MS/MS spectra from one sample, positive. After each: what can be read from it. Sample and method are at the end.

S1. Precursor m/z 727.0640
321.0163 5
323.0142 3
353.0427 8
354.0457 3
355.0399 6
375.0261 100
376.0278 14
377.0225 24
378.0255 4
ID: Likely formula C16H13ClO7 ([2M+Na]+, ion C32H26Cl2NaO14+). Another ion of the same compound would help confirm this. Observed at 494 s.

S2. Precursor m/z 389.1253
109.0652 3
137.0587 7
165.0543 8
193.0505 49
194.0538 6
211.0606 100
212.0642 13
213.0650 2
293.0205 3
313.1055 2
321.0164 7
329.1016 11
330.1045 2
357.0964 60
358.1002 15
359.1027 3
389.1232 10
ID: [M+H]+, C20H20O8, CC=Cc1occ(C(=O)c2c(OC)cc(OC)cc2C(=O)OC)c(=O)c1OC, 3-O-methylfunicone [level 2] No standard was run, so an isomer is possible. Observed at 494 s.
Peak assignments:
- m/z 109.0652 C7H9O+
- m/z 165.0543 C9H9O3+ from *c1coc(C=CC)c(OC)c1=O
- m/z 193.0505 C10H9O4+
- m/z 211.0606 C10H11O5+
- m/z 329.1016 C18H17O6+ from *c1cc(OC)cc(OC)c1C(=O)c1coc(C=CC)c(OC)c1=O
- m/z 357.0964 C19H17O7+ (CH4O lost)
- m/z 389.1232 C20H21O8+ precursor

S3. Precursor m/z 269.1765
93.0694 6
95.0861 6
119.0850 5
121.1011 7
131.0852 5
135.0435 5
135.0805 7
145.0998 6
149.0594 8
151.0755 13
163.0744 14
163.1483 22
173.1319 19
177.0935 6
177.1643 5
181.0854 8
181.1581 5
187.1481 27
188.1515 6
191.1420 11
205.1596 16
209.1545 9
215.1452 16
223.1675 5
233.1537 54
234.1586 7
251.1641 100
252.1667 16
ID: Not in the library, but it fragments like FA 15:2;O3 offset by -18.0106 = -H2O. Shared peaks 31, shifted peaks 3. That gives C15H25O4+. The link is tentative. Observed at 505 s.
Peak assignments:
- m/z 93.0694 C7H9+
- m/z 95.0861 C7H11+
- m/z 119.0850 C9H11+
- m/z 121.1011 C9H13+
- m/z 131.0852 C10H11+
- m/z 135.0435 C8H7O2+
- m/z 135.0805 C9H11O+
- m/z 151.0755 C9H11O2+
- m/z 163.1483 C12H19+
- m/z 173.1319 C13H17+ (C2H8O4 lost)
- m/z 177.1643 C13H21+ (C2H4O4 lost)
- m/z 181.1581 C12H21O+ (C3H4O3 lost)
- m/z 187.1481 C14H19+ (CH6O4 lost)
- m/z 205.1596 C14H21O+ (CH2O2 + H2O lost)
- m/z 209.1545 C13H21O2+ (C2H4O2 lost)
- m/z 233.1537 C15H21O2+ (2 H2O lost)
- m/z 251.1641 C15H23O3+ (H2O lost)

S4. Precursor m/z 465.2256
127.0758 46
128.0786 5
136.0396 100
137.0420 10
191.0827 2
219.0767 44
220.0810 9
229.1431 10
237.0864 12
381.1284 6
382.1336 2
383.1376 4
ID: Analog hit: 2-ethyl-4-[(z)-2-[(3-formamido-2-hydroxybenzoyl)amino]but-2-enoyl]oxy-3-(2-methylbutanoyloxy)pentanoic acid | CC=C(NC(=O)c1cccc(NC=O)c1O)C(=O)OC(C)C(OC(=O)C(C)CC)C(CC)C(=O)O | [M+H]+ | delta -27.9949 | -CO. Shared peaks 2, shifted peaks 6. So [M+H]+ of C23H32N2O8. Treat the relationship as a lead only. Observed at 515 s.
Peak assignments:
- m/z 127.0758 C7H11O2+
- m/z 136.0396 C7H6NO2+
- m/z 191.0827 C10H11N2O2+
- m/z 219.0767 C11H11N2O3+
- m/z 229.1431 C12H21O4+
- m/z 237.0864 C11H13N2O4+

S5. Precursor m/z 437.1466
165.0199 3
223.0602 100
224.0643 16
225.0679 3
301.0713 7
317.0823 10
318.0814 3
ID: Likely formula C21H24O10 ([M+H]+, ion C21H25O10+). Observed at 500 s.
Peak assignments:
- m/z 223.0602 C11H11O5+
- m/z 301.0713 C16H13O6+
- m/z 317.0823 C20H13O4+

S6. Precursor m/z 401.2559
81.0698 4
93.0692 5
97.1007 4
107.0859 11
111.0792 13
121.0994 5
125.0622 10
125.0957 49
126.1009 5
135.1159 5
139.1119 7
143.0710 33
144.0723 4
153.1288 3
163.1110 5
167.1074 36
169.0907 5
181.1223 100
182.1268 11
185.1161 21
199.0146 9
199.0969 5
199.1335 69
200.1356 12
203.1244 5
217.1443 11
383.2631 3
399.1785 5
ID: The ion is C21H37O7+. Observed at 501 s.
Peak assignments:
- m/z 93.0692 C7H9+
- m/z 107.0859 C8H11+
- m/z 125.0957 C8H13O+
- m/z 139.1119 C9H15O+
- m/z 143.0710 C7H11O3+
- m/z 167.1074 C10H15O2+
- m/z 181.1223 C11H17O2+
- m/z 199.0969 C10H15O4+
- m/z 199.1335 C11H19O3+
- m/z 217.1443 C11H21O4+

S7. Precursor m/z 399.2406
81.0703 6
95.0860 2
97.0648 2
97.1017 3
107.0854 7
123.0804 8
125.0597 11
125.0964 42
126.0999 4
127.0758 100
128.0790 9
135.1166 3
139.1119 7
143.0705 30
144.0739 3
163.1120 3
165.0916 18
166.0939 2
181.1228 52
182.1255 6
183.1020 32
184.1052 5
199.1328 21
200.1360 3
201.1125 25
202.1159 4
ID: Level 2: 2-[5-[2-[2-[5-(2-oxopropyl)oxolan-2-yl]propanoyloxy]butyl]oxolan-2-yl]propanoic acid | C21H34O7 | [M+H]+ | O=C(OC(CC)CC1CCC(C(C)C(=O)O)O1)C(C)C1CCC(CC(C)=O)O1 Stereochemistry is not determined. Observed at 504 s.
Peak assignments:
- m/z 81.0703 C6H9+
- m/z 95.0860 C7H11+
- m/z 97.0648 C6H9O+
- m/z 97.1017 C7H13+
- m/z 107.0854 C8H11+
- m/z 123.0804 C8H11O+
- m/z 125.0597 C7H9O2+
- m/z 125.0964 C8H13O+
- m/z 127.0758 C7H11O2+ from *C1CCC(CC(C)=O)O1
- m/z 135.1166 C10H15+
- m/z 139.1119 C9H15O+
- m/z 143.0705 C7H11O3+ from *C1CCC(C(C)C(=O)O)O1
- m/z 163.1120 C11H15O+
- m/z 165.0916 C10H13O2+
- m/z 181.1228 C11H17O2+
- m/z 183.1020 C10H15O3+ from *C(=O)C(C)C1CCC(CC(C)=O)O1
- m/z 199.1328 C11H19O3+ from *C(CC)CC1CCC(C(C)C(=O)O)O1
- m/z 201.1125 C10H17O4+ from *OC(=O)C(C)C1CCC(CC(C)=O)O1

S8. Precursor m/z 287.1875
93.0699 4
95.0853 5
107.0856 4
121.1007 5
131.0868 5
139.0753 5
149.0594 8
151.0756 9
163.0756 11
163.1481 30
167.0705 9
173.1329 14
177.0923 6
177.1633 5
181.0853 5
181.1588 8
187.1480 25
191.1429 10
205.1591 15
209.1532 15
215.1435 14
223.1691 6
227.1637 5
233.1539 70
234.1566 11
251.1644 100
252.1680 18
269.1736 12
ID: Likely formula C15H26O5 ([M+H]+, ion C15H27O5+). Observed at 505 s.
Peak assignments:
- m/z 93.0699 C7H9+
- m/z 95.0853 C7H11+
- m/z 107.0856 C8H11+
- m/z 121.1007 C9H13+
- m/z 139.0753 C8H11O2+
- m/z 149.0594 C9H9O2+
- m/z 151.0756 C9H11O2+
- m/z 163.1481 C12H19+
- m/z 173.1329 C13H17+
- m/z 177.1633 C13H21+
- m/z 181.1588 C12H21O+
- m/z 187.1480 C14H19+
- m/z 191.1429 C13H19O+ (C2H8O4 lost)
- m/z 205.1591 C14H21O+ (CH6O4 lost)
- m/z 209.1532 C13H21O2+ (C2H6O3 lost)
- m/z 215.1435 C15H19O+ (H8O4 lost)
- m/z 223.1691 C14H23O2+ (CH2O2 + H2O lost)
- m/z 227.1637 C13H23O3+ (C2H4O2 lost)
- m/z 233.1539 C15H21O2+ (3 H2O lost)
- m/z 251.1644 C15H23O3+ (2 H2O lost)

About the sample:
Instrument: Maxis II HD Bruker q-TOF
Study design: A spectral library dataset of NIH natural products plate 15 acquired with different MS/MS precursor filtering (isolation) windows from 0.5 to 10 Da. The design tests how window width affects acquisition; blanks are included.
Run details: method: filtering window 9 Da; material: NIH natural products library plate 15
Project: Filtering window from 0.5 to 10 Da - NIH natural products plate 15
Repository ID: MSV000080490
